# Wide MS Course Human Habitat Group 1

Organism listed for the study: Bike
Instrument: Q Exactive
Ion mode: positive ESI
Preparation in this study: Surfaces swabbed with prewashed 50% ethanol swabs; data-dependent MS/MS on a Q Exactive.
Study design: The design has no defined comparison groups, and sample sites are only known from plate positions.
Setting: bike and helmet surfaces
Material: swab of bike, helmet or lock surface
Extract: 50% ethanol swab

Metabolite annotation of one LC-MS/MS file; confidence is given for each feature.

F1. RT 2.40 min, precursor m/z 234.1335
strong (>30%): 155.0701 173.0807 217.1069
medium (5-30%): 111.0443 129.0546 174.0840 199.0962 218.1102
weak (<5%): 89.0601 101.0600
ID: The ion is C10H20NO5+.
Peak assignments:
  217.1069 = C10H17O5+ loss of NH3
  199.0962 = C10H15O4+ loss of H2O + NH3
  173.0807 = C8H13O4+ loss of C2H7NO
  155.0701 = C8H11O3+ loss of C2H9NO2
  129.0546 = C6H9O3+
  111.0443 = C6H7O2+
  89.0601 = C4H9O2+

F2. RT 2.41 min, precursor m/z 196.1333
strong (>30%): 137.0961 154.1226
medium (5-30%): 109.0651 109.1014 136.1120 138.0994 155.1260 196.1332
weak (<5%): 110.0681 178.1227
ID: The ion is C11H18NO2+.
Peak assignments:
  196.1332 = precursor
  154.1226 = C9H16NO+ loss of C2H2O
  137.0961 = C9H13O+ loss of C2H5NO
  136.1120 = C9H14N+ loss of C2H4O2
  109.1014 = C8H13+ loss of C3H5NO2
  109.0651 = C7H9O+ loss of C4H9NO

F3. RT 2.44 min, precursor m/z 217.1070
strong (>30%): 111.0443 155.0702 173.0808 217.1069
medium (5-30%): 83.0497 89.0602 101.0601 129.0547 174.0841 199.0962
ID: The ion is C10H17O5+.
Peak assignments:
  217.1069 = precursor
  199.0962 = C10H15O4+ loss of H2O
  173.0808 = C8H13O4+ loss of C2H4O
  155.0702 = C8H11O3+ loss of C2H6O2
  129.0547 = C6H9O3+ loss of C4H8O2
  111.0443 = C6H7O2+
  101.0601 = C5H9O2+
  89.0602 = C4H9O2+
  83.0497 = C5H7O+

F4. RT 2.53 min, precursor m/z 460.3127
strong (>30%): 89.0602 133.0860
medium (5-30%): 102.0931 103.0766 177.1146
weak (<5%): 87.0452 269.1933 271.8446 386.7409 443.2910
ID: Likely formula C20H42O10 ([M+NH4]+, ion C20H46NO10+). Class: Organooxygen compounds.
Peak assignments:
  177.1146 = C11H15NO+•
  133.0860 = C6H13O3+
  103.0766 = C5H11O2+
  89.0602 = C4H9O2+
Structure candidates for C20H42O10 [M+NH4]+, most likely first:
  0.48 OCCOCCOCCOCCOCCCCOCCOCCOCCOCCO
  0.08 PEG-10EO, CCOCCOCCOCCOCCOCCOCCOCCOCCOCCO
  0.44 not listed

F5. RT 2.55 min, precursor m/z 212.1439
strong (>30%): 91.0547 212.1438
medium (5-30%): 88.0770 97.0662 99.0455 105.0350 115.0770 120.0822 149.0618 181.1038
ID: The ion is C15H18N+. Class: Benzene and substituted derivatives.
Peak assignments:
  212.1438 = precursor
  91.0547 = C7H7+

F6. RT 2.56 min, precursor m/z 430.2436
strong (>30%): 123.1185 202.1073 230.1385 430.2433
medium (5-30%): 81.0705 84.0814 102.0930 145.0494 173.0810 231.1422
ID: Likely formula C21H35NO8 ([M+H]+, ion C21H36NO8+).
Peak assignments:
  430.2433 = precursor
  230.1385 = C11H20NO4+
  202.1073 = C9H16NO4+
  173.0810 = C8H13O4+
  145.0494 = C6H9O4+
  84.0814 = C5H10N+
  81.0705 = C6H9+
Structure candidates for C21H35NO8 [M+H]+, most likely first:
  0.20 CCOC(=O)CCC(=O)OCCN1C(C)(C)CC(OC(=O)CCC(=O)O)CC1(C)C (in silico)
  0.80 not listed

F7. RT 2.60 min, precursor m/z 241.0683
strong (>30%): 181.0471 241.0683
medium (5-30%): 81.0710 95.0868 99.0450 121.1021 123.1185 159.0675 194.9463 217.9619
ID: Likely formula C9H14O6 ([M+Na]+, ion C9H14NaO6+).
Peak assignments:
  241.0683 = precursor
  181.0471 = C7H10NaO4+ loss of C2H4O2
  99.0450 = C5H7O2+
  95.0868 = C7H11+
  81.0710 = C6H9+

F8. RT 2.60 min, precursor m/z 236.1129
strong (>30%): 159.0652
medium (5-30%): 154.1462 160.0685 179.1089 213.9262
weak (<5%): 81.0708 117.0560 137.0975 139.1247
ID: Likely formula C9H14O6 ([M+NH4]+, ion C9H18NO6+). Another ion of the same compound would help confirm this.
Peak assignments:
  159.0652 = C7H11O4+ loss of C2H7NO2

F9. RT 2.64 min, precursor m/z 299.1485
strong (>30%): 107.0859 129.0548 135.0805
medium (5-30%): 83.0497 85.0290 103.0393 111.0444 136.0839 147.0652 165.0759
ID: Likely formula C15H22O6 ([M+H]+, ion C15H23O6+).
Peak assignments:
  165.0759 = C6H13O5+
  147.0652 = C6H11O4+
  135.0805 = C9H11O+
  129.0548 = C6H9O3+
  111.0444 = C6H7O2+
  107.0859 = C8H11+
  103.0393 = C4H7O3+
  85.0290 = C4H5O2+
  83.0497 = C5H7O+
Structure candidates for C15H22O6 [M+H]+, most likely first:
  0.17 Cc1ccc(C2OCC(O)C(C(O)C(O)CO)O2)cc1C
  0.08 Cc1ccc(C2OC(CO)C(O)C(C(O)CO)O2)cc1C
  0.06 Cc1ccc(C2OCC(O)C(C(O)C(O)CO)O2)c(C)c1
  0.69 not listed

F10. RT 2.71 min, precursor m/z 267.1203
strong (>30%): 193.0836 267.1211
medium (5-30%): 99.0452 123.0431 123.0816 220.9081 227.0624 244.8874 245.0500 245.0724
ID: The ion is C12H20NaO5+. Another ion of the same compound would help confirm this.
Peak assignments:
  267.1211 = precursor
  193.0836 = C9H14NaO3+ loss of C3H6O2
  123.0816 = C8H11O+
  99.0452 = C5H7O2+

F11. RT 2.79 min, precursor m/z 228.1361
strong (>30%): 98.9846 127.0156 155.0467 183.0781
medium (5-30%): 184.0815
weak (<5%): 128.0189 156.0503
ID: Likely formula C8H19O4P ([M+NH4]+, ion C8H23NO4P+). Class: Organic phosphoric acids and derivatives.
Peak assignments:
  183.0781 = C6H16O4P+ loss of C2H7N
  155.0467 = C4H12O4P+ loss of C4H11N
  127.0156 = C2H8O4P+
  98.9846 = H4O4P+
Structure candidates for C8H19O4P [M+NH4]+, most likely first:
  0.40 butyl diethyl phosphate, CCCCOP(=O)(OCC)OCC
  0.03 diethyl 2-methylpropyl phosphate, CCOP(=O)(OCC)OCC(C)C
  0.57 not listed

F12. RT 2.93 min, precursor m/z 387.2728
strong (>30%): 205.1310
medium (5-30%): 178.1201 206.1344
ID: The ion is C20H36N4NaO2+.
Peak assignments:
  205.1310 = C10H18N2NaO+
  178.1201 = C9H17NNaO+

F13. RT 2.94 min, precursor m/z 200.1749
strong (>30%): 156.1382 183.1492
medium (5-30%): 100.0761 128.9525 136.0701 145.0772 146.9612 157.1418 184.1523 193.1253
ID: The ion is C10H22N3O+.
Peak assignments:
  183.1492 = C10H19N2O+ loss of NH3
  156.1382 = C9H18NO+ loss of CH4N2
  100.0761 = C5H10NO+

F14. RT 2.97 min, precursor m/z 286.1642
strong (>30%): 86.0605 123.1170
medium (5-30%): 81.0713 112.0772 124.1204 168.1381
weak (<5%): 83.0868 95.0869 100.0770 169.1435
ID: Likely formula C14H23NO5 ([M+H]+, ion C14H24NO5+).
Peak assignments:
  168.1381 = C10H18NO+
  123.1170 = C9H15+
  86.0605 = C4H8NO+
Structure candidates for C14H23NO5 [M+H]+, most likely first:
  0.21 CC1(C)CC(OC(=O)CCC(=O)O)CC(C)(C)N1C=O (in silico)
  0.79 not listed

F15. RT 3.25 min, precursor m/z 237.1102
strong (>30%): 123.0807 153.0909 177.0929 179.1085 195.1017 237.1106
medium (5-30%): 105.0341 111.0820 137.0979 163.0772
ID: The ion is C11H18NaO4+. Another ion of the same compound would help confirm this.
Peak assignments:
  237.1106 = precursor
  195.1017 = C11H15O3+ loss of H3NaO
  153.0909 = C9H13O2+ loss of C2H5NaO2
  123.0807 = C8H11O+
  105.0341 = C7H5O+

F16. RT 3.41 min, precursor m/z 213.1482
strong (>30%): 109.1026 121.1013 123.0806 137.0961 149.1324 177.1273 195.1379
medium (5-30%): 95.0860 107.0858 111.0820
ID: Likely formula C12H20O3 ([M+H]+, ion C12H21O3+).
Peak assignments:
  195.1379 = C12H19O2+ loss of H2O
  177.1273 = C12H17O+ loss of 2 H2O
  149.1324 = C11H17+ loss of CH2O2 + H2O
  137.0961 = C9H13O+ loss of C3H8O2
  123.0806 = C8H11O+ loss of C4H10O2
  121.1013 = C9H13+ loss of C3H8O3
  107.0858 = C8H11+
  95.0860 = C7H11+

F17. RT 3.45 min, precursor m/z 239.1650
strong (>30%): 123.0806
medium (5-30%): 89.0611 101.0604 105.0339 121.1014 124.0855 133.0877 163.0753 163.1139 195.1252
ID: The ion is C14H23O3+. Another ion of the same compound would help confirm this.
Peak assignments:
  123.0806 = C8H11O+
  121.1014 = C9H13+
  105.0339 = C7H5O+
  101.0604 = C5H9O2+

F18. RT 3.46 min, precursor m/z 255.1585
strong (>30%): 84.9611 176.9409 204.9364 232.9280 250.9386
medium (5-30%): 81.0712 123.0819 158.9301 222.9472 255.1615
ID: No confident match or formula.

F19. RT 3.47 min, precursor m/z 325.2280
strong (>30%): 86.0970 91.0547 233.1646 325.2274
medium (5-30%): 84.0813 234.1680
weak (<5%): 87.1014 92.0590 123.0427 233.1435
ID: Denatonium, CC[N+](CC)(CC(=O)Nc1c(C)cccc1C)Cc1ccccc1; C21H29N2O, [M]+. No standard was run. Class: Carboxylic acids and derivatives.
Peak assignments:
  325.2274 = precursor
  233.1646 = C14H21N2O+ loss of C7H8
  91.0547 = C7H7+ benzyl/tropylium
  86.0970 = C5H12N+
  84.0813 = C5H10N+
Structure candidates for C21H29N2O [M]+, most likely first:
  0.90 Denatonium, CC[N+](CC)(CC(=O)Nc1c(C)cccc1C)Cc1ccccc1
  0.10 not listed

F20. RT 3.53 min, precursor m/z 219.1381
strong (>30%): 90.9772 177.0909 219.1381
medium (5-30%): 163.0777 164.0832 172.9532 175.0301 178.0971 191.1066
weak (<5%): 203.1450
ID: The ion is C14H19O2+. Another ion of the same compound would help confirm this.
Peak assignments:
  219.1381 = precursor
  191.1066 = C12H15O2+ loss of C2H4
  177.0909 = C11H13O2+ loss of C3H6
  164.0832 = C10H12O2+•

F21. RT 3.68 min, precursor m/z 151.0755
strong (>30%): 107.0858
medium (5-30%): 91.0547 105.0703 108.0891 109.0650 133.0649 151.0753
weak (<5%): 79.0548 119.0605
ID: Likely formula C9H10O2 ([M+H]+, ion C9H11O2+).
Peak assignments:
  151.0753 = precursor
  133.0649 = C9H9O+ loss of H2O
  109.0650 = C7H9O+ loss of C2H2O
  107.0858 = C8H11+ loss of CO2
  105.0703 = C8H9+ loss of CH2O2
  91.0547 = C7H7+ loss of C2H4O2
Structure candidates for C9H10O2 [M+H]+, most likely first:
  0.23 3,4-Dimethylbenzoic acid, Cc1ccc(C(=O)O)cc1C
  0.09 Hydrocinnamic acid, O=C(O)CCc1ccccc1
  0.08 3,5-dimethylbenzoic acid, Cc1cc(C)cc(C(=O)O)c1
  0.07 2,3-dimethylbenzoic acid, Cc1cccc(C(=O)O)c1C
  0.05 2,4-dimethylbenzoic acid, Cc1ccc(C(=O)O)c(C)c1
  0.48 not listed

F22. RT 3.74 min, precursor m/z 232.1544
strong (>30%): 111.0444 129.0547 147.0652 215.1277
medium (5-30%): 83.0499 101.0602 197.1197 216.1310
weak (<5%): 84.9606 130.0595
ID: The ion is C11H22NO4+.
Peak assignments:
  215.1277 = C11H19O4+ loss of NH3
  147.0652 = C6H11O4+ loss of C5H11N
  129.0547 = C6H9O3+
  111.0444 = C6H7O2+
  101.0602 = C5H9O2+
  83.0499 = C5H7O+

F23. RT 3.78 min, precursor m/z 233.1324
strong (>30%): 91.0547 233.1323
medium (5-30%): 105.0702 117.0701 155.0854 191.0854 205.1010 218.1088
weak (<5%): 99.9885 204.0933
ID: The ion is C18H17+.
Peak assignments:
  233.1323 = precursor
  218.1088 = C17H14+•
  205.1010 = C16H13+ loss of C2H4
  204.0933 = C16H12+•
  191.0854 = C15H11+ loss of C3H6
  155.0854 = C12H11+ loss of C6H6
  117.0701 = C9H9+
  105.0702 = C8H9+
  91.0547 = C7H7+

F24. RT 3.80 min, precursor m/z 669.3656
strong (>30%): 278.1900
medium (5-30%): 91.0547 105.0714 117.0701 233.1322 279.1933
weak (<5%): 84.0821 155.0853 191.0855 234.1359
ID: The ion is C42H50N2NaO4+.
Peak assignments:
  278.1900 = C20H24N+
  233.1322 = C18H17+
  117.0701 = C9H9+
  91.0547 = C7H7+
Structure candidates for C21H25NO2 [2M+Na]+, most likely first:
  0.15 CN(C)CCCC1(OC=O)c2ccccc2CCc2ccccc21 (in silico)
  0.85 not listed

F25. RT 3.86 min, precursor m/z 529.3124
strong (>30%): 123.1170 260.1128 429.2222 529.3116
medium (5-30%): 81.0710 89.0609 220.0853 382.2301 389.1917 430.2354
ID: Not annotated.

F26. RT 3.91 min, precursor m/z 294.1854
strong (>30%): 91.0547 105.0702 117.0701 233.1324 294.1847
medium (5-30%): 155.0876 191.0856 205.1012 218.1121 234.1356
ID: The ion is C20H24NO+. Class: Dibenzocycloheptenes.
Peak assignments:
  294.1847 = precursor
  233.1324 = C18H17+ loss of C2H7NO
  205.1012 = C16H13+ loss of C4H11NO
  191.0856 = C15H11+
  117.0701 = C9H9+
  105.0702 = C8H9+
  91.0547 = C7H7+

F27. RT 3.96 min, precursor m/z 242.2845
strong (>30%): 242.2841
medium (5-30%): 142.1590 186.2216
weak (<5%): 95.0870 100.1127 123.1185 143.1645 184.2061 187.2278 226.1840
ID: Tetrabutylammonium, CCCC[N+](CCCC)(CCCC)CCCC; C16H36N, [M]+. No standard was run.
Peak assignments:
  242.2841 = precursor
  186.2216 = C12H28N+ loss of C4H8
  184.2061 = C12H26N+ loss of C4H10
  142.1590 = C9H20N+
  100.1127 = C6H14N+
Structure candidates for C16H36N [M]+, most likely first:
  0.96 Tetrabutylammonium, CCCC[N+](CCCC)(CCCC)CCCC
  0.04 not listed

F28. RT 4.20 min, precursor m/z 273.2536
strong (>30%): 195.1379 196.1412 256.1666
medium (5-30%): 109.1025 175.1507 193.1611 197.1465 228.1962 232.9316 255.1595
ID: No annotation.

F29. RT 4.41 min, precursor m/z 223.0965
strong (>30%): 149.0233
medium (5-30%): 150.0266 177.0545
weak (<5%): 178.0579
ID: Diethyl phthalate, CCOC(=O)c1ccccc1C(=O)OCC; C12H14O4, [M+H]+. No standard was run. Class: Benzene and substituted derivatives.
Peak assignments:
  177.0545 = C10H9O3+ loss of C2H6O
  149.0233 = C8H5O3+ loss of C4H10O
Structure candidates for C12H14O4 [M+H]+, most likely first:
  0.92 Diethyl phthalate, CCOC(=O)c1ccccc1C(=O)OCC
  0.08 not listed

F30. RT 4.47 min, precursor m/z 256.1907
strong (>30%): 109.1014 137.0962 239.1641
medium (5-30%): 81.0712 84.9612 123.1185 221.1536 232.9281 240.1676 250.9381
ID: The ion is C14H26NO3+. Another ion of the same compound would help confirm this.
Peak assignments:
  239.1641 = C14H23O3+ loss of NH3
  221.1536 = C14H21O2+ loss of H2O + NH3
  137.0962 = C9H13O+
  109.1014 = C8H13+

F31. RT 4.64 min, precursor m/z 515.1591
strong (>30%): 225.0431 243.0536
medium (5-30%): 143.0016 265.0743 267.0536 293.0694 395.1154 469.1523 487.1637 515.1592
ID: No annotation.

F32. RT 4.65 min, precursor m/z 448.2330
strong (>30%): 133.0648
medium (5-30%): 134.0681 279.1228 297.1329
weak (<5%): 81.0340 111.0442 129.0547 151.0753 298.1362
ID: Likely formula C24H30O7 ([M+NH4]+, ion C24H34NO7+). Class: Benzene and substituted derivatives.
Peak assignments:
  297.1329 = C15H21O6+
  279.1228 = C15H19O5+
  151.0753 = C9H11O2+
  133.0648 = C9H9O+
  81.0340 = C5H5O+

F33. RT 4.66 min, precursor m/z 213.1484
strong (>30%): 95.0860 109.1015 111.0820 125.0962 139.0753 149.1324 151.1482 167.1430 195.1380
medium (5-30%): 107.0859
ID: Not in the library, but it fragments like gamma-Undecalactone (CCCCCCCC1CCC(=O)O1) offset by +27.9949 = +CO. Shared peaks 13, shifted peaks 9. Ion C12H21O3+, neutral C12H20O3. The scaffold is a hypothesis.
Peak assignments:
  195.1380 = C12H19O2+ loss of H2O
  167.1430 = C11H19O+ loss of CH2O2
  149.1324 = C11H17+ loss of CH2O2 + H2O
  139.0753 = C8H11O2+ loss of C4H10O
  125.0962 = C8H13O+ loss of C4H8O2
  109.1015 = C8H13+
  107.0859 = C8H11+
  95.0860 = C7H11+

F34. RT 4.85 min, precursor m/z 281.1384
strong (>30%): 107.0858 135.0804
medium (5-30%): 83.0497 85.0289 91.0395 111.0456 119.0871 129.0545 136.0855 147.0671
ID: The ion is C15H21O5+.
Peak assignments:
  135.0804 = C9H11O+
  129.0545 = C6H9O3+
  107.0858 = C8H11+
  91.0395 = C3H7O3+
  85.0289 = C4H5O2+
  83.0497 = C5H7O+
Structure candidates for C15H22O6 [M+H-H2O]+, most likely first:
  0.09 Cc1ccc(C2OC(CO)C(O)C(C(O)CO)O2)cc1C
  0.05 Cc1ccc(C2OCC(O)C(C(O)C(O)CO)O2)c(C)c1
  0.86 not listed

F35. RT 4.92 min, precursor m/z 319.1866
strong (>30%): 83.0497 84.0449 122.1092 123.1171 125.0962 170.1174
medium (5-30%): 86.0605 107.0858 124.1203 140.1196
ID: Likely formula C14H23NO6 ([M+NH4]+, ion C14H27N2O6+). Class: Fatty Acyls. Another ion of the same compound would help confirm this.
Peak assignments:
  170.1174 = C9H16NO2+
  125.0962 = C8H13O+
  123.1171 = C9H15+
  107.0858 = C8H11+
  86.0605 = C4H8NO+
  84.0449 = C4H6NO+
  83.0497 = C5H7O+

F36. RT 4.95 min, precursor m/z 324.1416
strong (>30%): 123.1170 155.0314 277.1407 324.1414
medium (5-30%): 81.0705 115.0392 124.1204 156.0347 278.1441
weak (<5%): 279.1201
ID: Likely formula C14H23NO6 ([M+Na]+, ion C14H23NNaO6+). Class: Fatty Acyls.
Peak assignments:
  324.1414 = precursor
  279.1201 = C13H20NaO5+ loss of CH3NO
  155.0314 = C5H8NaO4+
  123.1170 = C9H15+
  115.0392 = C5H7O3+
  81.0705 = C6H9+

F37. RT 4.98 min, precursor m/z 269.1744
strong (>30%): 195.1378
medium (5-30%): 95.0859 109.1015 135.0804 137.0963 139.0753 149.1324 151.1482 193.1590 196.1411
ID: Likely formula C15H24O4 ([M+H]+, ion C15H25O4+).
Peak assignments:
  195.1378 = C12H19O2+ loss of C3H6O2
  193.1590 = C13H21O+ loss of C2H4O3
  151.1482 = C11H19+
  149.1324 = C11H17+
  139.0753 = C8H11O2+
  137.0963 = C9H13O+
  135.0804 = C9H11O+
  109.1015 = C8H13+
  95.0859 = C7H11+

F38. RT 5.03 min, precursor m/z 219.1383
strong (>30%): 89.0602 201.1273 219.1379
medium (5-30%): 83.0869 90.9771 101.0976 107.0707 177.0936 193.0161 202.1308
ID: The ion is C14H19O2+.
Peak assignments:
  219.1379 = precursor
  201.1273 = C14H17O+ loss of H2O
